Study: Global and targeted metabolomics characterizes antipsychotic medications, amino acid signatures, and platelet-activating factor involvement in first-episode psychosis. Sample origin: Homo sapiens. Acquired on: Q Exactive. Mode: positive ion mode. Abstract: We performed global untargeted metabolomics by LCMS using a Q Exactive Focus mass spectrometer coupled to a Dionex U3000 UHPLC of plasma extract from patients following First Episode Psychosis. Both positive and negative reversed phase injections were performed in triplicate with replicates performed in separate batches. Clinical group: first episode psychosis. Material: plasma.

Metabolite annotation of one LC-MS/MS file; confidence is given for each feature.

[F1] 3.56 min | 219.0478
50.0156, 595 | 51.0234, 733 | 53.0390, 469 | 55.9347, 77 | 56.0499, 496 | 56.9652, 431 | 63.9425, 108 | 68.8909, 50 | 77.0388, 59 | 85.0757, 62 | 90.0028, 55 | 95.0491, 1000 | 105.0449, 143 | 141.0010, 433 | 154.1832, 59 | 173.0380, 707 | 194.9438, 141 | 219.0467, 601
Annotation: [M+H]+ of C12H10O2S: Diphenylsulfone, O=S(=O)(c1ccccc1)c1ccccc1. Confidence 0.90.
Ranked candidates for C12H10O2S [M+H]+: Diphenylsulfone, O=S(=O)(c1ccccc1)c1ccccc1 90%; none of these 10%
Peak formulas, by exact mass: 219.0467 precursor; 141.0010 C6H5O2S+ (piece *S(=O)(=O)c1ccccc1); 95.0491 C6H7O+; 77.0388 C6H5+ phenyl; 53.0390 C4H5+; 51.0234 C4H3+; 50.0156 C4H2+•

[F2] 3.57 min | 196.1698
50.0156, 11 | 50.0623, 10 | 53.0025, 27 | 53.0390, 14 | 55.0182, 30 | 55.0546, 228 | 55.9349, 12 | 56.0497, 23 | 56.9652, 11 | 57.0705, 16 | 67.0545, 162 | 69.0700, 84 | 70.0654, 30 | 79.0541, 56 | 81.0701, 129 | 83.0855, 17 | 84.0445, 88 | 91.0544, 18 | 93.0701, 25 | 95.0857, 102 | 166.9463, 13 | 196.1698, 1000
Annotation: Ion C12H22NO+, likely [M+H]+ of C12H21NO; structure open. Confidence 0.75.
Ranked candidates for C12H21NO [M+H]+: 5-[(E)-oct-1-enyl]pyrrolidin-2-one, CCCCCCC=CC1CCC(=O)N1 16%; none of these 84%
Peak formulas, by exact mass: 196.1698 precursor; 95.0857 C7H11+; 93.0701 C7H9+; 91.0544 C7H7+; 84.0445 C4H6NO+; 83.0855 C6H11+; 81.0701 C6H9+; 79.0541 C6H7+; 70.0654 C4H8N+; 69.0700 C5H9+; 67.0545 C5H7+; 57.0705 C4H9+; 56.0497 C3H6N+; 55.0546 C4H7+; 55.0182 C3H3O+; 53.0390 C4H5+; 53.0025 C3HO+

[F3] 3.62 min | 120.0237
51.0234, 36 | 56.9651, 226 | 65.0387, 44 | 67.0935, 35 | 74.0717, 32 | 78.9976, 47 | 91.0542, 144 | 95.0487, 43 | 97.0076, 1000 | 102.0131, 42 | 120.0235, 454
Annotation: Unknown.

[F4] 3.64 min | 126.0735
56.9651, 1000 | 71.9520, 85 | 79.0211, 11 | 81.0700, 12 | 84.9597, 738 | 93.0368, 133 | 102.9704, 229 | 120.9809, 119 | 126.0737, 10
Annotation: No annotation.

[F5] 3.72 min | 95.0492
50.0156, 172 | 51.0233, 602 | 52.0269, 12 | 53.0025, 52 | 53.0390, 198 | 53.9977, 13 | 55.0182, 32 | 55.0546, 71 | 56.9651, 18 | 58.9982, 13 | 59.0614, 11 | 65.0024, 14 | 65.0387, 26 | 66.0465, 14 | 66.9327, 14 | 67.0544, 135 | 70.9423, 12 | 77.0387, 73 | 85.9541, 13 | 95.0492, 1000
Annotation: The ion is C6H7O+. Class: Phenols. Confidence 1.00.
Peak formulas, by exact mass: 95.0492 precursor; 77.0387 C6H5+; 67.0544 C5H7+; 65.0387 C5H5+; 55.0182 C3H3O+; 53.0390 C4H5+; 53.0025 C3HO+; 51.0233 C4H3+; 50.0156 C4H2+•

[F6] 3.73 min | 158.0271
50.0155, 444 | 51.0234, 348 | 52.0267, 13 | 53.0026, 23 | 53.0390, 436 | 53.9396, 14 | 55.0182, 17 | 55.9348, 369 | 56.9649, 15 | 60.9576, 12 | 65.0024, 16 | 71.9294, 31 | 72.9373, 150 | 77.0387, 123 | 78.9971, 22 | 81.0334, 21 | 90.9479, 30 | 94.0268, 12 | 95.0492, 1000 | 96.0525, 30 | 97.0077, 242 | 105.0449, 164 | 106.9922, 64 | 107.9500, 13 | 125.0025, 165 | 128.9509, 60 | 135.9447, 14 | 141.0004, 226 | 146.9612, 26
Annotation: The ion is C6H8NO2S+. Confidence 1.00.
Peak formulas, by exact mass: 141.0004 C6H5O2S+; 95.0492 C6H7O+; 77.0387 C6H5+; 53.0390 C4H5+; 51.0234 C4H3+; 50.0155 C4H2+•

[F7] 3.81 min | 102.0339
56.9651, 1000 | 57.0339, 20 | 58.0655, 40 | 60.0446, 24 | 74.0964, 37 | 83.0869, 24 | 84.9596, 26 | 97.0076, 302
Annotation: Not annotated.

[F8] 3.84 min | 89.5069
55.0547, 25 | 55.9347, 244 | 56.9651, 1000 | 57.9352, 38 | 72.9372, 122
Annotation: Unknown.

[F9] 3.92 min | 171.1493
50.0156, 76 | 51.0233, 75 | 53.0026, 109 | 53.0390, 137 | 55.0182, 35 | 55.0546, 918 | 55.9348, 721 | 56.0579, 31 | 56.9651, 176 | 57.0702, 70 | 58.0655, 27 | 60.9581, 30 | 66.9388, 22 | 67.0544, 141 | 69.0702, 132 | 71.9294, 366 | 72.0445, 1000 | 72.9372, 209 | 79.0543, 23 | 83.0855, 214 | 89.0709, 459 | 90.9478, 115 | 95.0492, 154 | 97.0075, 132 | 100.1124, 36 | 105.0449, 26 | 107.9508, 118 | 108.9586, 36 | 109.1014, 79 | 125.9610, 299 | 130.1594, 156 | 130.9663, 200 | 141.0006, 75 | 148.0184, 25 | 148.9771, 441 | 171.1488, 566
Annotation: Ion C9H19N2O+, likely [M+H]+ of C9H18N2O; structure open. Confidence 0.93.
Ranked candidates for C9H18N2O [M+H]+: 3-Cyclohexyl-1,1-dimethylurea, CN(C)C(=O)NC1CCCCC1 30%; N,N,4,4,6-pentamethyl-5,6-dihydro-1,3-oxazin-2-amine, CC1CC(C)(C)N=C(N(C)C)O1 3%; none of these 67%
Peak formulas, by exact mass: 171.1488 precursor; 109.1014 C8H13+; 89.0709 C3H9N2O+; 83.0855 C6H11+; 72.0445 C3H6NO+; 69.0702 C5H9+; 67.0544 C5H7+; 57.0702 C4H9+; 55.0546 C4H7+; 53.0390 C4H5+; 53.0026 C3HO+; 51.0233 C4H3+

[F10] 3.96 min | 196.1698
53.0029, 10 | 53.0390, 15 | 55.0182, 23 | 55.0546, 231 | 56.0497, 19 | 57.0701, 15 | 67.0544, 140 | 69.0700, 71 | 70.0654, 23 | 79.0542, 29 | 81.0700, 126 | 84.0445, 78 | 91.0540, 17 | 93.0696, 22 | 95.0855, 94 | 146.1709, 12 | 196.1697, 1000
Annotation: Ion C12H22NO+, likely [M+H]+ of C12H21NO; structure open. Confidence 0.75.
Ranked candidates for C12H21NO [M+H]+: 5-[(E)-oct-1-enyl]pyrrolidin-2-one, CCCCCCC=CC1CCC(=O)N1 17%; none of these 83%
Peak formulas, by exact mass: 196.1697 precursor; 95.0855 C7H11+; 93.0696 C7H9+; 91.0540 C7H7+; 84.0445 C4H6NO+; 81.0700 C6H9+; 79.0542 C6H7+; 70.0654 C4H8N+; 69.0700 C5H9+; 67.0544 C5H7+; 57.0701 C4H9+; 56.0497 C3H6N+; 55.0546 C4H7+; 55.0182 C3H3O+; 53.0390 C4H5+; 53.0029 C3HO+

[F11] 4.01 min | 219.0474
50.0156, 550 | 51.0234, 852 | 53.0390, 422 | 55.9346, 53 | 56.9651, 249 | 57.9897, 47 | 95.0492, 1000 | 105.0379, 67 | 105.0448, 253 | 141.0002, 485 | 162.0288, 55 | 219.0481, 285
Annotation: The ion is C12H11O2S+. Confidence 1.00.
Peak formulas, by exact mass: 219.0481 precursor; 141.0002 C6H5O2S+; 95.0492 C6H7O+; 53.0390 C4H5+; 51.0234 C4H3+; 50.0156 C4H2+•

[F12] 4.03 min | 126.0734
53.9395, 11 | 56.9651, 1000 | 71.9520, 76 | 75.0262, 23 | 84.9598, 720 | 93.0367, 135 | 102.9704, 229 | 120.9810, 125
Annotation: Unknown.

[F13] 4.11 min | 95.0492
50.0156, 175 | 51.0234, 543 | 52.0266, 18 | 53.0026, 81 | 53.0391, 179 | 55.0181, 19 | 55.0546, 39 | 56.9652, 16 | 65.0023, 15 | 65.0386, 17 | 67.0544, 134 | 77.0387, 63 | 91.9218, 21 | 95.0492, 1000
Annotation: The ion is C6H7O+. Confidence 1.00.
Peak formulas, by exact mass: 95.0492 precursor; 77.0387 C6H5+; 67.0544 C5H7+; 53.0391 C4H5+; 53.0026 C3HO+; 51.0234 C4H3+; 50.0156 C4H2+•

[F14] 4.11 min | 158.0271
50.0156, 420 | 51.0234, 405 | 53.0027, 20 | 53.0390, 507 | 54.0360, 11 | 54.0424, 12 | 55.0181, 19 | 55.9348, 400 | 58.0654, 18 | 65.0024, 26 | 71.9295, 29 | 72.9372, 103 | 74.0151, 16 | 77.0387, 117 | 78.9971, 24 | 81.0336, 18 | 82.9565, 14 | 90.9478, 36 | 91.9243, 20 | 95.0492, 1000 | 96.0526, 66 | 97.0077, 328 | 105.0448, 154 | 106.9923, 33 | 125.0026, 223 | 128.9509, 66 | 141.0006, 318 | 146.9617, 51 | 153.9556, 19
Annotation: The ion is C6H8NO2S+. Confidence 1.00.
Peak formulas, by exact mass: 141.0006 C6H5O2S+; 95.0492 C6H7O+; 77.0387 C6H5+; 53.0390 C4H5+; 51.0234 C4H3+; 50.0156 C4H2+•

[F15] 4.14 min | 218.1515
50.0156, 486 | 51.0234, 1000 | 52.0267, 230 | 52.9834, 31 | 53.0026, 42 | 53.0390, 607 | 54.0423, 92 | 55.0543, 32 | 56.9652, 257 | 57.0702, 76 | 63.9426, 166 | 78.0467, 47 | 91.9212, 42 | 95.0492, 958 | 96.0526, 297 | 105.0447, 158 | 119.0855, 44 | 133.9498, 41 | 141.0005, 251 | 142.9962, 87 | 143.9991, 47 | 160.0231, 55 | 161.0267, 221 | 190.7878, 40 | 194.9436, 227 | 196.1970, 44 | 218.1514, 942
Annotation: The ion is C12H21NNaO+. Another ion of the same compound would help confirm this. Confidence 0.97.
Peak formulas, by exact mass: 218.1514 precursor; 119.0855 C9H11+; 95.0492 C6H7O+; 57.0702 C4H9+; 53.0390 C4H5+; 53.0026 C3HO+; 51.0234 C4H3+; 50.0156 C4H2+•

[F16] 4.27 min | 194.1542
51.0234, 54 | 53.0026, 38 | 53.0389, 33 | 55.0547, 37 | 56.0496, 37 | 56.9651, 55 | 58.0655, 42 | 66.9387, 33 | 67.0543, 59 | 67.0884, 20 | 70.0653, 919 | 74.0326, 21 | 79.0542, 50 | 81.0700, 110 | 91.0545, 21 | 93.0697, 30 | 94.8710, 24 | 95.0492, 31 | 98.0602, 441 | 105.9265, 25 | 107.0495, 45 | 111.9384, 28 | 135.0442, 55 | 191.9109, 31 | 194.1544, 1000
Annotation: The ion is C12H20NO+. Confidence 0.92.
Peak formulas, by exact mass: 194.1544 precursor; 107.0495 C7H7O+; 98.0602 C5H8NO+; 81.0700 C6H9+; 79.0542 C6H7+; 70.0653 C4H8N+; 67.0543 C5H7+; 58.0655 C3H8N+; 55.0547 C4H7+; 53.0026 C3HO+; 51.0234 C4H3+

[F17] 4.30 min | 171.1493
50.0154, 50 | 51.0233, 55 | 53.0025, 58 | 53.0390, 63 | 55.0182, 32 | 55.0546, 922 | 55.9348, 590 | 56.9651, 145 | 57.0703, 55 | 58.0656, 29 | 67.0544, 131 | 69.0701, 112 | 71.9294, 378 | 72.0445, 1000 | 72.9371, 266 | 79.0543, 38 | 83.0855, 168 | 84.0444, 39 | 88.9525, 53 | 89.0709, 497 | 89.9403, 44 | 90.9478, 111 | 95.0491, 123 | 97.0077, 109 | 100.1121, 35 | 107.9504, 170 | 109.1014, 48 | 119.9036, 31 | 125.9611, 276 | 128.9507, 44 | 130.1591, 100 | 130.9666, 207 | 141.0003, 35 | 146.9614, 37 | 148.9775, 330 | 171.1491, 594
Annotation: Ion C9H19N2O+, likely [M+H]+ of C9H18N2O; structure open. Confidence 0.93.
Ranked candidates for C9H18N2O [M+H]+: 3-Cyclohexyl-1,1-dimethylurea, CN(C)C(=O)NC1CCCCC1 30%; N,N,4,4,6-pentamethyl-5,6-dihydro-1,3-oxazin-2-amine, CC1CC(C)(C)N=C(N(C)C)O1 3%; none of these 67%
Peak formulas, by exact mass: 171.1491 precursor; 109.1014 C8H13+; 89.0709 C3H9N2O+; 83.0855 C6H11+; 72.0445 C3H6NO+; 69.0701 C5H9+; 67.0544 C5H7+; 57.0703 C4H9+; 55.0546 C4H7+; 53.0390 C4H5+; 53.0025 C3HO+; 51.0233 C4H3+

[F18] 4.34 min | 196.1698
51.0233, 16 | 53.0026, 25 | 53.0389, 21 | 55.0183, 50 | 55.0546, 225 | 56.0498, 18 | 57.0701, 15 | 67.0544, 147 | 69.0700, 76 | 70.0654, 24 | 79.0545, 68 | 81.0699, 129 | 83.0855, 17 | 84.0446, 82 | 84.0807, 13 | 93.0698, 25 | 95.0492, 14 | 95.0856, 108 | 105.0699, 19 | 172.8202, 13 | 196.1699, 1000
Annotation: Ion C12H22NO+, likely [M+H]+ of C12H21NO; structure open. Confidence 0.75.
Ranked candidates for C12H21NO [M+H]+: 5-[(E)-oct-1-enyl]pyrrolidin-2-one, CCCCCCC=CC1CCC(=O)N1 16%; none of these 84%
Peak formulas, by exact mass: 196.1699 precursor; 105.0699 C8H9+; 95.0856 C7H11+; 95.0492 C6H7O+; 93.0698 C7H9+; 84.0807 C5H10N+; 84.0446 C4H6NO+; 83.0855 C6H11+; 81.0699 C6H9+; 79.0545 C6H7+; 70.0654 C4H8N+; 69.0700 C5H9+; 67.0544 C5H7+; 57.0701 C4H9+; 56.0498 C3H6N+; 55.0546 C4H7+; 55.0183 C3H3O+; 53.0389 C4H5+; 53.0026 C3HO+; 51.0233 C4H3+
